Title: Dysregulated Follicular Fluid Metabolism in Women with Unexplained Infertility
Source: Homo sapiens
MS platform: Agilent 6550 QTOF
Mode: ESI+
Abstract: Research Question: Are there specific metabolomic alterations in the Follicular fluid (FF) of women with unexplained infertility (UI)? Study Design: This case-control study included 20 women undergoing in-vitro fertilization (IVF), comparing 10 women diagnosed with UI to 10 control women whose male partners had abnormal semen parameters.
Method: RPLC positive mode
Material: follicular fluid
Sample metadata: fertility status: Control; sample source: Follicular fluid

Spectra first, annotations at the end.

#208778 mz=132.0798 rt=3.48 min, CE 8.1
**intense (above 20% of base peak)** 132.080 [C9H10N+ precursor]
**moderate (5-20%)** 117.056 [C8H7N+•]
**faint (below 5%)** 103.053 [C8H7+ (loss of CH3N)] 105.070 [C8H9+ (loss of HCN)] 112.964 114.092 116.057 118.062 118.919 128.050
#210703 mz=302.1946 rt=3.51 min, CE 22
**intense (above 20% of base peak)** 102.091 [C5H12NO+] 123.116 [C9H15+ (loss of C6H13NO5)]
**moderate (5-20%)** 302.194 [C15H28NO5+ precursor]
**faint (below 5%)** 103.096 115.054 124.121 128.107 169.866
#214976 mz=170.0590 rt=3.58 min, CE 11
**intense (above 20% of base peak)** 170.059 [C11H8NO+ precursor]
**moderate (5-20%)** 115.054 [C9H7+ (loss of C2HNO)] 142.064 [C10H8N+ (loss of CO)] 143.084
**faint (below 5%)** 103.029 109.071 128.998 133.061 134.058 143.068

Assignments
208778 (132.0798): Composition C9H10N+; not identified further. Estimated probability 1.00.
210703 (302.1946): Likely formula C15H27NO5 ([M+H]+, ion C15H28NO5+).
Chance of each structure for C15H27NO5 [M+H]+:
CC1(C)CC(OC(=O)CCC(=O)O)CC(C)(C)N1CCO, p=0.58
CC1(C)CC(O)CC(C)(C)N1CCOC(=O)CCC(=O)O, p=0.05
CCON1C(C)(C)CC(OC(=O)CCC(=O)O)CC1(C)C, p=0.04
CC(O)N1C(C)(C)CC(OC(=O)CCC(=O)O)CC1(C)C, p=0.03
none of these, p=0.30
214976 (170.0590): Composition C11H8NO+; not identified further. Possibly formed in the source. Estimated probability 0.97.
